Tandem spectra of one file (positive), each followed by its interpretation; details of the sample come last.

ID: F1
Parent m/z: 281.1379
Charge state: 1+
175.0757  100.00% (C11H11O2+)
203.0697  78.76% (C12H11O3+)
221.0809  70.95% (C12H13O4+)
199.1109  40.89%
131.0856  30.30% (C10H11+)
171.1177  28.12% (C13H15+)
147.0808  23.54% (C10H11O+)
156.0926  22.52%
177.0900  22.14%
129.0700  21.63% (C10H9+)
217.1226  21.40% (C14H17O2+)
149.0956  20.63% (C10H13O+)
143.0857  20.28% (C11H11+)
189.1259  20.20%
Annotation: Ion formula C15H21O5+; adduct and structure open. Likely class: Prenol lipids. Elutes at 3.2 min.

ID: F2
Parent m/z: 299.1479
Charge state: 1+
221.0808  100.00% (C12H13O4+)
203.0704  57.96% (C12H11O3+)
175.0755  41.67%
199.1111  26.51% (C14H15O+)
217.1226  25.63% (C14H17O2+)
131.0856  20.19% (C10H11+)
245.1156  20.04%
171.1167  19.25% (C13H15+)
177.0905  15.84% (C11H13O2+)
189.1276  15.56% (C13H17O+)
157.1017  15.48% (C12H13+)
235.1330  13.31% (C14H19O3+)
222.0832  12.62%
159.0815  12.01% (C11H11O+)
Annotation: C15H22O6, seen as [M+H]+. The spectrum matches Hydroheptilidic-acid, CC(C)C1CCC2(O)COC(=O)C2C1C=C(CO)C(=O)O (MSI level 2). Class: Prenol lipids. Elutes at 3.1 min.

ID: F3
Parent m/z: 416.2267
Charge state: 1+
216.1228  100.00% (C10H18NO4+)
202.1078  26.95% (C9H16NO4+)
159.0654  21.19% (C7H11O4+)
123.1167  12.92% (C9H15+)
217.1243  11.81%
242.1419  7.49%
416.2286  7.32% (C20H34NO8+ (precursor))
115.0395  5.95% (C5H7O3+)
102.0928  4.69%
145.0564  4.61%
176.0920  4.14% (C7H14NO4+)
Annotation: Likely formula C20H33NO8 ([M+H]+, ion C20H34NO8+). Elutes at 2.8 min.
Possible structures for C20H33NO8 [M+H]+ (probability): COC(=O)CCC(=O)OCCN1C(C)(C)CC(OC(=O)CCC(=O)O)CC1(C)C (in silico) 0.17 | none of these 0.83

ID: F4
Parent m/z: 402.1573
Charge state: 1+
217.1217  100.00% (C14H17O2+)
245.1168  81.88% (C15H17O3+)
221.0807  81.01% (C12H13O4+)
384.1519  71.97%
199.1115  70.51% (C14H15O+)
171.1176  62.01% (C13H15+)
203.0708  58.84% (C12H11O3+)
366.1367  52.54% (C18H24NO5S+)
302.1187  52.44% (C14H22O5S+•)
208.0609  52.15% (C10H10NO4+)
338.1429  51.71% (C17H24NO4S+)
320.1324  48.12% (C17H22NO3S+)
348.1266  47.05% (C18H22NO4S+)
159.0802  46.58% (C11H11O+)
Annotation: Likely formula C18H27NO7S ([M+H]+, ion C18H28NO7S+). Elutes at 3.0 min.

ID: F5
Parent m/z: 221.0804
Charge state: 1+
175.0754  100.00% (C11H11O2+)
203.0704  24.22% (C12H11O3+)
131.0866  23.01% (C10H11+)
176.0770  22.63%
221.0800  21.80% (C12H13O4+ (precursor))
157.0634  19.38%
130.0731  17.41%
147.0801  16.20% (C10H11O+)
117.0703  14.99% (C9H9+)
116.0641  14.69%
129.0719  14.31%
204.0666  12.79%
105.0726  11.73%
145.0612  11.51%
Annotation: Ion formula C12H13O4+; adduct and structure open. Elutes at 3.2 min.

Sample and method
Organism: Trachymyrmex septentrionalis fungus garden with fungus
MS platform: maXis
This injection: extract: dichloromethane-methanol 2:1; method: C18 reverse phase, ESI positive, maXis Q-TOF; strain: JKS1884; material: fungus garden
Project: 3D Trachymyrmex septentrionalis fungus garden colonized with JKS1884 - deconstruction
